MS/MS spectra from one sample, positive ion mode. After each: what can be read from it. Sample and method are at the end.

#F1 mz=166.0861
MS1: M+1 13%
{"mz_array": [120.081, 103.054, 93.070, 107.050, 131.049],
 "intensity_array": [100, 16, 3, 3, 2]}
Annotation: Level 2: Phenylalanine | C9H11NO2 | [M+H]+ | C(c1ccccc1)C(N)C(=O)O. Belongs to Organic acids and derivatives / Carboxylic acids and derivatives. RT = 782 s CE 50.
Annotated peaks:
93.070 C7H9+
103.054 C8H7+
107.050 C7H7O+
120.081 C8H10N+
131.049 C9H7O+

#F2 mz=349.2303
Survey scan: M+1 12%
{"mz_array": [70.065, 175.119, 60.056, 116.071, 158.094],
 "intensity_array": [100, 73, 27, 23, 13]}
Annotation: Ion formula C12H29N8O4+; adduct and structure open. Likely class: Carboxylic acids and derivatives. RT = 784 s CE 50.
Annotated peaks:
70.065 C4H8N+
116.071 C5H10NO2+
175.119 C6H15N4O2+

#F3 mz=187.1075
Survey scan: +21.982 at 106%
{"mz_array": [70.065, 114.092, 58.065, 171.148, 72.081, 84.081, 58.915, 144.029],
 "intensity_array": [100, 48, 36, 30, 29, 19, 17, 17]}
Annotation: Ion formula C8H15N2O3+; adduct and structure open. Likely class: Carboxylic acids and derivatives. RT = 784 s CE 50.
Structure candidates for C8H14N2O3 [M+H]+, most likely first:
0.29 H-pro-ala-oh, CC(NC(=O)C1CCCN1)C(=O)O
0.07 Alanyl-proline, CC(N)C(=O)N1CCCC1C(=O)O
0.64 none of these
Annotated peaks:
58.065 C3H8N+
70.065 C4H8N+
72.081 C4H10N+
84.081 C5H10N+
114.092 C6H12NO+

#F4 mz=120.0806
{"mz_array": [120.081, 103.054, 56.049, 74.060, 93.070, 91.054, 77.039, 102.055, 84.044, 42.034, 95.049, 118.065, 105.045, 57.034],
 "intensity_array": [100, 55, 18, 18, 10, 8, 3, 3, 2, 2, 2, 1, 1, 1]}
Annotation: Ion formula C8H10N+; adduct and structure open. Possibly formed in the source. RT = 782 s CE 50.
Annotated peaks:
56.049 C3H6N+
77.039 C6H5+
91.054 C7H7+
93.070 C7H9+
103.054 C8H7+
120.081 C8H10N+ (precursor)

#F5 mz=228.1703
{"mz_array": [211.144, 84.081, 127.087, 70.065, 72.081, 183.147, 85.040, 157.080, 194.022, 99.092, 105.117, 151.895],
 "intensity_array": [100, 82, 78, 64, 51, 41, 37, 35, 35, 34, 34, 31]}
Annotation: Ion formula C11H22N3O2+; adduct and structure open. RT = 784 s CE 50.
Annotated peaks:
70.065 C4H8N+
72.081 C4H10N+
84.081 C5H10N+
85.040 C3H5N2O+
99.092 C5H11N2+
127.087 C6H11N2O+
211.144 C11H19N2O2+

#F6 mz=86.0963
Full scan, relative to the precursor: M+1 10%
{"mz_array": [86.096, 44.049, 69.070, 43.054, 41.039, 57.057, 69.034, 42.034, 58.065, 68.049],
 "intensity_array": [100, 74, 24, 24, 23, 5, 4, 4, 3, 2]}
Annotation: Ion formula C5H12N+; adduct and structure open. Possibly formed in the source. RT = 782 s CE 50.
Annotated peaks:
41.039 C3H5+
42.034 C2H4N+
43.054 C3H7+
44.049 C2H6N+
69.070 C5H9+
86.096 C5H12N+ (precursor)

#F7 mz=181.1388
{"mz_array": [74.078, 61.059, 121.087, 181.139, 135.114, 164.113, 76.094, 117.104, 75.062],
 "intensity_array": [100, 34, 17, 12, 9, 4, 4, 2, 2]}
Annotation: Unassigned. RT = 781 s CE 50.

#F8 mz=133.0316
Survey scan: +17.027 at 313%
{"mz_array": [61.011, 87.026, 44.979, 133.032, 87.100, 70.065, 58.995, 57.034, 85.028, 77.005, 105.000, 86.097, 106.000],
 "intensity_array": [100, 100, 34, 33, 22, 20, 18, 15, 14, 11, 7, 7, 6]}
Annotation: Precursor ion composition C5H9O2S+; no structure assigned. RT = 782 s CE 50.
Annotated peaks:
44.979 CHS+
57.034 C3H5O+
58.995 C2H3S+
61.011 C2H5S+
77.005 C2H5OS+
85.028 C4H5O2+
87.026 C4H7S+
105.000 C3H5O2S+
133.032 C5H9O2S+ (precursor)

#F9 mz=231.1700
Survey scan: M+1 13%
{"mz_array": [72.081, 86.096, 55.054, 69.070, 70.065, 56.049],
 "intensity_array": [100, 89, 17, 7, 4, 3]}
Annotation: Likely formula C11H22N2O3 ([M+H]+, ion C11H23N2O3+). Likely class: Carboxylic acids and derivatives. RT = 782 s CE 50.
Annotated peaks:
55.054 C4H7+
69.070 C5H9+
72.081 C4H10N+
86.096 C5H12N+

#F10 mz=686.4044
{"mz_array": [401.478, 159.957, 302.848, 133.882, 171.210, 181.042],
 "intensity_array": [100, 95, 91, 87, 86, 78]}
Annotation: Unassigned. RT = 783 s CE 50.

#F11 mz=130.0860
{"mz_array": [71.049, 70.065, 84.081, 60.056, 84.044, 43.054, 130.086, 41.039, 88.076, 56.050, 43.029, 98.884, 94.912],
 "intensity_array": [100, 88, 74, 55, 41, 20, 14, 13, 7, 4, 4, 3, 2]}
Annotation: Ion formula C6H12NO2+; adduct and structure open. Possibly formed in the source. RT = 782 s CE 50.
Annotated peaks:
41.039 C3H5+
43.054 C3H7+
56.050 C3H6N+
70.065 C4H8N+
71.049 C4H7O+
84.044 C4H6NO+
84.081 C5H10N+
88.076 C4H10NO+
130.086 C6H12NO2+ (precursor)

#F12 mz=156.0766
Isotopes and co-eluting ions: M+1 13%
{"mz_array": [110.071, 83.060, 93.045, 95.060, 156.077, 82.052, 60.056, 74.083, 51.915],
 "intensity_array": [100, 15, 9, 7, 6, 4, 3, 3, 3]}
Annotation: C6H9N3O2, seen as [M+H]+. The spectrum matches histidine, NC(Cc1cnc[nH]1)C(=O)O (MSI level 2). Belongs to Organic acids and derivatives / Carboxylic acids and derivatives. RT = 783 s CE 50.
Annotated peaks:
83.060 C4H7N2+ from *Cc1cnc[nH]1
93.045 C5H5N2+
95.060 C5H7N2+
110.071 C5H8N3+ histidine immonium
156.077 C6H10N3O2+ (precursor)

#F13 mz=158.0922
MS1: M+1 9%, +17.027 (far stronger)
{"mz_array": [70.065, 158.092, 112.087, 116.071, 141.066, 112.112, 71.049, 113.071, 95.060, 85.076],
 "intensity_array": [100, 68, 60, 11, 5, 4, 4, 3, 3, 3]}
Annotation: Ion formula C6H12N3O2+; adduct and structure open. Likely class: Carboxylic acids and derivatives. RT = 783 s CE 50.
Annotated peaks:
70.065 C4H8N+
112.087 C5H10N3+
116.071 C5H10NO2+
141.066 C6H9N2O2+
158.092 C6H12N3O2+ (precursor)

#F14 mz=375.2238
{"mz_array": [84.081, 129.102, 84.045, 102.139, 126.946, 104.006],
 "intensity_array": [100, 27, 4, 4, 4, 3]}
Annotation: Likely formula C16H30N4O6 ([M+H]+, ion C16H31N4O6+). RT = 783 s CE 50.
Structure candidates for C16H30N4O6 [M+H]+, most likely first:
0.49 Lys-Glu-Val, CC(C)C(NC(=O)C(CCC(=O)O)NC(=O)C(N)CCCCN)C(=O)O
0.04 Glu-Lys-Val, CC(C)C(NC(=O)C(CCCCN)NC(=O)C(N)CCC(=O)O)C(=O)O
0.47 none of these
Annotated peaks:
84.081 C5H10N+
129.102 C6H13N2O+

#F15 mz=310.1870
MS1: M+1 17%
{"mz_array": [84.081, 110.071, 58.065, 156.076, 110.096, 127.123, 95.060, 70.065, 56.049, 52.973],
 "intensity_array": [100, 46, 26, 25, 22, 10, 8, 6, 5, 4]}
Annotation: C14H24N5O3+ fits the precursor and fragments; [M+H]+ of C14H23N5O3. Structure not assigned. RT = 783 s CE 50.
Annotated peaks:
56.049 C3H6N+
58.065 C3H8N+
70.065 C4H8N+
84.081 C5H10N+
95.060 C5H7N2+
110.071 C5H8N3+
110.096 C7H12N+
127.123 C7H15N2+
156.076 C6H10N3O2+

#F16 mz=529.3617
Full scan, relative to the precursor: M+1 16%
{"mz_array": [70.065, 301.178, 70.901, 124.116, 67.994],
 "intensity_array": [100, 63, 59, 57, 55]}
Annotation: Not annotated. RT = 782 s CE 50.

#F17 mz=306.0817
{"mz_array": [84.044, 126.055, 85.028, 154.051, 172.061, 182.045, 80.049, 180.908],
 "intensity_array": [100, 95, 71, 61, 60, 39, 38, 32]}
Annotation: Likely formula C11H15NO9 ([M+H]+, ion C11H16NO9+). RT = 784 s CE 50.
Annotated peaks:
80.049 C5H6N+
84.044 C4H6NO+
85.028 C4H5O2+
126.055 C6H8NO2+
172.061 C7H10NO4+
182.045 C8H8NO4+

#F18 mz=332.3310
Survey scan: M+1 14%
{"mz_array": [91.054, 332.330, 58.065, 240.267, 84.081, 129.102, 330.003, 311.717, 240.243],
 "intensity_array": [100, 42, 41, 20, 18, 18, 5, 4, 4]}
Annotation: Benzyl-dimethyl-tetradecylammonium, CCCCCCCCCCCCCC[N+](C)(C)Cc1ccccc1 or a close isomer (C23H42N, [M]+). Likely class: Benzene and substituted derivatives. RT = 783 s CE 50.
Structure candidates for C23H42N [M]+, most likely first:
0.97 Benzyl-dimethyl-tetradecylammonium, CCCCCCCCCCCCCC[N+](C)(C)Cc1ccccc1
0.03 none of these
Annotated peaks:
58.065 C3H8N+
84.081 C5H10N+
91.054 C7H7+
332.330 C23H42N+ (precursor)

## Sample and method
Species: Escherichia coli
Instrument: Thermo Orbitrap Exploris 240
Dose: 4x MIC
Material: culture supernatant
Time: 4 h
Strain: clinical isolate
Title: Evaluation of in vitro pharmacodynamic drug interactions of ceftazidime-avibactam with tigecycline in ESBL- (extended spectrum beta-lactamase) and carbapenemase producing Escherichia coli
